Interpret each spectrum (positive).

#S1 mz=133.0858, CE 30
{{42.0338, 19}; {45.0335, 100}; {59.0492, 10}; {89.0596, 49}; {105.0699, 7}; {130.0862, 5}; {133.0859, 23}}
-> The ion is C6H13O3+. Estimated probability 1.00.
Assigned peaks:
45.0335 C2H5O+ loss of C4H8O2
59.0492 C3H7O+ loss of C3H6O2
89.0596 C4H9O2+ loss of C2H4O
133.0859 C6H13O3+ (precursor)
Candidates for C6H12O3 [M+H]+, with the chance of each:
25% 9-Crown-3, C1COCCOCCO1
17% Paraldehyde, CC1OC(C)OC(C)O1
58% not listed

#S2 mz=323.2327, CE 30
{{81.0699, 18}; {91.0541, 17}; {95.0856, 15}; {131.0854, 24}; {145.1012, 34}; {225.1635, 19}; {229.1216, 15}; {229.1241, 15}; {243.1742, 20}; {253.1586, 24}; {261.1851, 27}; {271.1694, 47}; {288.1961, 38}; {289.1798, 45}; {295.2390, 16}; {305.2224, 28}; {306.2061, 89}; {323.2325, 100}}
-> The ion is C18H31N2O3+. Estimated probability 0.91.
Assigned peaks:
81.0699 C6H9+
91.0541 C7H7+
95.0856 C7H11+
131.0854 C10H11+
145.1012 C11H13+
225.1635 C17H21+ loss of CH10N2O3
243.1742 C17H23O+ loss of CH8N2O2
261.1851 C17H25O2+ loss of CH6N2O
288.1961 C18H26NO2+ loss of H2O + NH3
305.2224 C18H29N2O2+ loss of H2O
306.2061 C18H28NO3+ loss of NH3
323.2325 C18H31N2O3+ (precursor)

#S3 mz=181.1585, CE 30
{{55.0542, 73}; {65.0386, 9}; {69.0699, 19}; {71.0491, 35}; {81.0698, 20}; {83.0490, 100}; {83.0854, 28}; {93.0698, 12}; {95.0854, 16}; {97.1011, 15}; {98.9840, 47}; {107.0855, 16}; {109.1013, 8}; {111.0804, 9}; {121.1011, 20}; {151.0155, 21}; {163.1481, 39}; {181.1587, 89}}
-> The ion is C12H21O+. Estimated probability 1.00.
Assigned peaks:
55.0542 C4H7+
65.0386 C5H5+
69.0699 C5H9+
71.0491 C4H7O+
81.0698 C6H9+
83.0490 C5H7O+ loss of C7H14
83.0854 C6H11+ loss of C6H10O
93.0698 C7H9+ loss of C5H12O
95.0854 C7H11+ loss of C5H10O
97.1011 C7H13+ loss of C5H8O
107.0855 C8H11+ loss of C4H10O
109.1013 C8H13+ loss of C4H8O
111.0804 C7H11O+ loss of C5H10
121.1011 C9H13+ loss of C3H8O
163.1481 C12H19+ loss of H2O
181.1587 C12H21O+ (precursor)

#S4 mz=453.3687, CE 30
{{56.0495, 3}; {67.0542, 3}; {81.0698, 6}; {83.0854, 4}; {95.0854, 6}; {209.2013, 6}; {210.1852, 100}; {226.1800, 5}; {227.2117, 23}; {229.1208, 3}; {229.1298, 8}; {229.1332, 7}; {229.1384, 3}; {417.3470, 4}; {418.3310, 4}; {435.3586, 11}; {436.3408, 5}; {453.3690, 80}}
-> Ion formula probably C26H49N2O4+. Estimated probability 0.87.
Assigned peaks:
81.0698 C6H9+
83.0854 C6H11+
95.0854 C7H11+
209.2013 C13H25N2+
210.1852 C13H24NO+
226.1800 C13H24NO2+
227.2117 C13H27N2O+
435.3586 C26H47N2O3+ loss of H2O
436.3408 C26H46NO4+ loss of NH3
453.3690 C26H49N2O4+ (precursor)

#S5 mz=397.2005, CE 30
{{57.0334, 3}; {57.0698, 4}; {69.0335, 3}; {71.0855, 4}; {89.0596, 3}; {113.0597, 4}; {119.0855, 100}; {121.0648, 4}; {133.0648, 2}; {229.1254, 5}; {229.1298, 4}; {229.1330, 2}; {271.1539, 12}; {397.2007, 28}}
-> The ion is C24H29O5+. Estimated probability 0.96.
Assigned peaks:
119.0855 C9H11+
121.0648 C8H9O+
271.1539 C14H23O5+
397.2007 C24H29O5+ (precursor)
Candidates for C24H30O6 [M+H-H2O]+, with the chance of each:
21% Dimethyldibenzylidene sorbitol, Cc1ccc(C2OC3COC(c4ccc(C)c(C)c4)OC3C(C(O)CO)O2)cc1C
7% Cc1ccc(C)c(C2OC3COC(c4cc(C)ccc4C)OC3C(C(O)CO)O2)c1
72% not listed

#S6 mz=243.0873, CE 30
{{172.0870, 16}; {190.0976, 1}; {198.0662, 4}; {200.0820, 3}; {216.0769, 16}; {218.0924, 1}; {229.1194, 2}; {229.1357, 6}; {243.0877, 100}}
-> [M+H]+, C12H10N4O2, Cc1cc2nc3[nH]c(=O)[nH]c(=O)c3nc2cc1C, lumichrome [level 2]. Compound class: Organoheterocyclic compounds / Pteridines and derivatives.
Assigned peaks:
172.0870 C10H10N3+ loss of C2HNO2
198.0662 C11H8N3O+ loss of CH3NO
200.0820 C11H10N3O+ loss of HNCO
216.0769 C11H10N3O2+ loss of HCN
243.0877 C12H11N4O2+ (precursor)

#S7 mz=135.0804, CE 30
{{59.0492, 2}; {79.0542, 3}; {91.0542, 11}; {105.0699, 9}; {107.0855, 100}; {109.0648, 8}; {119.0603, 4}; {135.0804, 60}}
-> The ion is C9H11O+. Likely class: Benzene and substituted derivatives. Estimated probability 1.00.
Assigned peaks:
91.0542 C7H7+ loss of C2H4O
105.0699 C8H9+ loss of CH2O
107.0855 C8H11+ loss of CO
109.0648 C7H9O+ loss of C2H2
135.0804 C9H11O+ (precursor)

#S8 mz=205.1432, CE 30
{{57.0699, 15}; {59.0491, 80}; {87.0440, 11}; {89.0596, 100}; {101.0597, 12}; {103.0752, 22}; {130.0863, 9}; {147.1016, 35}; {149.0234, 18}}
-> The ion is C10H21O4+. Estimated probability 1.00.
Assigned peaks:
57.0699 C4H9+
59.0491 C3H7O+
87.0440 C4H7O2+
89.0596 C4H9O2+
101.0597 C5H9O2+
103.0752 C5H11O2+
147.1016 C7H15O3+ loss of C3H6O
Candidates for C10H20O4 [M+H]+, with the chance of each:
18% 1,4,7,11-tetraoxacyclotetradecane, C1COCCCOCCOCCOC1
4% 1,4,8,11-tetraoxacyclotetradecane, C1COCCOCCCOCCOC1
78% not listed

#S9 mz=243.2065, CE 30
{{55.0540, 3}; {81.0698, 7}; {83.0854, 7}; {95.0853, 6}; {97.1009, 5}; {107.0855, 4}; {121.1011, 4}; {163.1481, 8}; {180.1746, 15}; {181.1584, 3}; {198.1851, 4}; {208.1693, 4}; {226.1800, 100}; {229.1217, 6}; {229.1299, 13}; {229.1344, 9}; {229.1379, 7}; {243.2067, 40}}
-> Likely formula C13H26N2O2 ([M+H]+, ion C13H27N2O2+). Likely class: Fatty Acyls. Estimated probability 0.87.
Assigned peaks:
81.0698 C6H9+
83.0854 C6H11+
95.0853 C7H11+
97.1009 C7H13+
121.1011 C9H13+
163.1481 C12H19+ loss of CH8N2O2
180.1746 C12H22N+ loss of CH5NO2
198.1851 C12H24NO+ loss of CH3NO
208.1693 C13H22NO+ loss of H2O + NH3
226.1800 C13H24NO2+ loss of NH3
243.2067 C13H27N2O2+ (precursor)
Candidates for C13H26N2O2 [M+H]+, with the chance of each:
39% tridecanediamide, NC(=O)CCCCCCCCCCCC(N)=O
61% not listed

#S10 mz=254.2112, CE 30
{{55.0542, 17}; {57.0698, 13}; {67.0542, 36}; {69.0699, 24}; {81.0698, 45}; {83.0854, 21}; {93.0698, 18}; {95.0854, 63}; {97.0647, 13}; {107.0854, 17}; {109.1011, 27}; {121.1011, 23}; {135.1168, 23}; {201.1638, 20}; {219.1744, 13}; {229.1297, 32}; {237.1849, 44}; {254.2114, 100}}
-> The ion is C15H28NO2+. Estimated probability 1.00.
Assigned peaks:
55.0542 C4H7+
57.0698 C4H9+
67.0542 C5H7+
69.0699 C5H9+
81.0698 C6H9+
83.0854 C6H11+
93.0698 C7H9+
95.0854 C7H11+
97.0647 C6H9O+
107.0854 C8H11+
109.1011 C8H13+
121.1011 C9H13+
135.1168 C10H15+
201.1638 C15H21+ loss of 2 H2O + NH3
219.1744 C15H23O+ loss of H2O + NH3
237.1849 C15H25O2+ loss of NH3
254.2114 C15H28NO2+ (precursor)

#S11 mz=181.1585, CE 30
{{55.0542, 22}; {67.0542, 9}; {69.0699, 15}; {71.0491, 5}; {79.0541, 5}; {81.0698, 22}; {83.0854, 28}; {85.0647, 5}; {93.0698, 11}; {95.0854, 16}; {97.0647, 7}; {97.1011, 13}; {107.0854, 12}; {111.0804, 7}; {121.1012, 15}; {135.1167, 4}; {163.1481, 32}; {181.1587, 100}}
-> The ion is C12H21O+. Estimated probability 1.00.
Assigned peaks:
55.0542 C4H7+
67.0542 C5H7+
69.0699 C5H9+
71.0491 C4H7O+
79.0541 C6H7+
81.0698 C6H9+
83.0854 C6H11+ loss of C6H10O
85.0647 C5H9O+ loss of C7H12
93.0698 C7H9+ loss of C5H12O
95.0854 C7H11+ loss of C5H10O
97.0647 C6H9O+ loss of C6H12
97.1011 C7H13+ loss of C5H8O
107.0854 C8H11+ loss of C4H10O
111.0804 C7H11O+ loss of C5H10
121.1012 C9H13+ loss of C3H8O
135.1167 C10H15+ loss of C2H6O
163.1481 C12H19+ loss of H2O
181.1587 C12H21O+ (precursor)

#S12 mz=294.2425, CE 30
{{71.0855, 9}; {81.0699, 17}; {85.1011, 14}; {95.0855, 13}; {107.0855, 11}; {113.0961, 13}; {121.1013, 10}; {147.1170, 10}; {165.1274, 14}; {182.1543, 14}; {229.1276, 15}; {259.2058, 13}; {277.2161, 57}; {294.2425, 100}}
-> The ion is C18H32NO2+. Estimated probability 0.98.
Assigned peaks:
71.0855 C5H11+
81.0699 C6H9+
85.1011 C6H13+
95.0855 C7H11+
107.0855 C8H11+
113.0961 C7H13O+
121.1013 C9H13+
147.1170 C11H15+
165.1274 C11H17O+
182.1543 C11H20NO+
259.2058 C18H27O+ loss of H2O + NH3
277.2161 C18H29O2+ loss of NH3
294.2425 C18H32NO2+ (precursor)

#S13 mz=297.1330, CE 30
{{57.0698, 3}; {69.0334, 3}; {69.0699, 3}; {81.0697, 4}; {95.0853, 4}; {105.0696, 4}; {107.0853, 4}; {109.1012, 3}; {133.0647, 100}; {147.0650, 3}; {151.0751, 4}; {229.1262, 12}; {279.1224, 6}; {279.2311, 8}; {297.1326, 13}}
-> The ion is C15H21O6+. Likely class: Benzene and substituted derivatives. Estimated probability 0.99.
Assigned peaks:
81.0697 C6H9+
105.0696 C8H9+
133.0647 C9H9O+
151.0751 C9H11O2+
279.1224 C15H19O5+ loss of H2O
297.1326 C15H21O6+ (precursor)

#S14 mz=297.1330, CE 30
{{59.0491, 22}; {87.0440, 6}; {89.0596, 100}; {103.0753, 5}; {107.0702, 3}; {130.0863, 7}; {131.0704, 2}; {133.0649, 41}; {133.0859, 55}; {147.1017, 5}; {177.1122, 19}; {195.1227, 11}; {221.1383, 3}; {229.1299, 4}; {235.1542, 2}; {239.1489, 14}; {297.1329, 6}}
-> Likely formula C15H20O6 ([M+H]+, ion C15H21O6+). Estimated probability 0.81.
Assigned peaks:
59.0491 C3H7O+
87.0440 C4H7O2+
89.0596 C4H9O2+
103.0753 C5H11O2+
133.0649 C9H9O+
133.0859 C6H13O3+
147.1017 C7H15O3+
177.1122 C8H17O4+
297.1329 C15H21O6+ (precursor)

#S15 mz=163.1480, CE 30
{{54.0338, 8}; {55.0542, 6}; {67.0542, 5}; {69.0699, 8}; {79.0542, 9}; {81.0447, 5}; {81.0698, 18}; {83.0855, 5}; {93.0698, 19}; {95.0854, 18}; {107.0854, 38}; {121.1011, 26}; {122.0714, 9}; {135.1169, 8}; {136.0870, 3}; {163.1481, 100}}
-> The ion is C12H19+. Estimated probability 1.00.
Assigned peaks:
55.0542 C4H7+
67.0542 C5H7+ loss of C7H12
69.0699 C5H9+ loss of C7H10
79.0542 C6H7+ loss of C6H12
81.0698 C6H9+ loss of C6H10
83.0855 C6H11+ loss of C6H8
93.0698 C7H9+ loss of C5H10
95.0854 C7H11+ loss of C5H8
107.0854 C8H11+ loss of C4H8
121.1011 C9H13+ loss of C3H6
135.1169 C10H15+ loss of C2H4
163.1481 C12H19+ (precursor)

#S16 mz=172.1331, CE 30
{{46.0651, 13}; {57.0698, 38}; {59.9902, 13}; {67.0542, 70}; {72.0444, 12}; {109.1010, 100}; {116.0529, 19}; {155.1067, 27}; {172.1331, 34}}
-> The ion is C9H18NO2+. Estimated probability 1.00.
Assigned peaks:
57.0698 C4H9+
67.0542 C5H7+
109.1010 C8H13+ loss of CH5NO2
155.1067 C9H15O2+ loss of NH3
172.1331 C9H18NO2+ (precursor)

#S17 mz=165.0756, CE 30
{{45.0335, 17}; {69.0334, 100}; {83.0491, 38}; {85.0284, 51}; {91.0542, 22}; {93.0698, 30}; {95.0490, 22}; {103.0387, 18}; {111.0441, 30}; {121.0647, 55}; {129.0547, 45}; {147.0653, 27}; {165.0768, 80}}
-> Likely formula C6H12O5 ([M+H]+, ion C6H13O5+). Likely class: Organooxygen compounds. Estimated probability 0.95.
Assigned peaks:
45.0335 C2H5O+
69.0334 C4H5O+ loss of C2H8O4
83.0491 C5H7O+ loss of CH6O4
85.0284 C4H5O2+ loss of C2H8O3
103.0387 C4H7O3+ loss of C2H6O2
111.0441 C6H7O2+ loss of 3 H2O
129.0547 C6H9O3+ loss of 2 H2O
147.0653 C6H11O4+ loss of H2O
165.0768 C6H13O5+ (precursor)
Candidates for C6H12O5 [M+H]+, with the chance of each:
41% 2-deoxyglucose, O=CCC(O)C(O)C(O)CO
8% Desoxy-inosit, OC1CC(O)C(O)C(O)C1O
8% 5-[(1R)-1,2-dihydroxyethyl]oxolane-2,4-diol, OCC(O)C1OC(O)CC1O
8% Arabino-2-deoxyhexose, OCC1OC(O)CC(O)C1O
7% Rhamnose, CC(O)C(O)C(O)C(O)C=O
28% not listed

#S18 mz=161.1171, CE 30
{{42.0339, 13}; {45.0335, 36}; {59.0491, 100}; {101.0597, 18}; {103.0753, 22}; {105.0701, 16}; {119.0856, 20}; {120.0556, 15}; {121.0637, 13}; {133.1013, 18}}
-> The ion is C8H17O3+. Estimated probability 0.99.
Assigned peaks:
45.0335 C2H5O+
59.0491 C3H7O+
101.0597 C5H9O2+ loss of C3H8O
103.0753 C5H11O2+ loss of C3H6O

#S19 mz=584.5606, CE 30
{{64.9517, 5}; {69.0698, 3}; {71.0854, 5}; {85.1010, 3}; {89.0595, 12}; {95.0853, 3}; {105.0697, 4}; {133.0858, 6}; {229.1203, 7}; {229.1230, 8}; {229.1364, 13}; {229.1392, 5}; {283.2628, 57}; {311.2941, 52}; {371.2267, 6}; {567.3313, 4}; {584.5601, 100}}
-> The ion is C36H74NO4+. Estimated probability 0.98.
Assigned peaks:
69.0698 C5H9+
71.0854 C5H11+
85.1010 C6H13+
95.0853 C7H11+
105.0697 C8H9+
283.2628 C18H35O2+
311.2941 C20H39O2+
584.5601 C36H74NO4+ (precursor)

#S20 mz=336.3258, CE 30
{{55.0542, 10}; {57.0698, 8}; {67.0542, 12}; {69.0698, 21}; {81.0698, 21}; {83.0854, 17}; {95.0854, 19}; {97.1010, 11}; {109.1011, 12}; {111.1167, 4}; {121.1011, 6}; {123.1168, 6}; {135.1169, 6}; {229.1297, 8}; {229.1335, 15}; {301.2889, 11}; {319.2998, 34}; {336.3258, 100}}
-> The ion is C22H42NO+. Estimated probability 0.99.
Assigned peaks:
55.0542 C4H7+
57.0698 C4H9+
67.0542 C5H7+
69.0698 C5H9+
81.0698 C6H9+
83.0854 C6H11+
95.0854 C7H11+
97.1010 C7H13+
109.1011 C8H13+
111.1167 C8H15+
121.1011 C9H13+
123.1168 C9H15+
135.1169 C10H15+
301.2889 C22H37+ loss of H2O + NH3
319.2998 C22H39O+ loss of NH3
336.3258 C22H42NO+ (precursor)
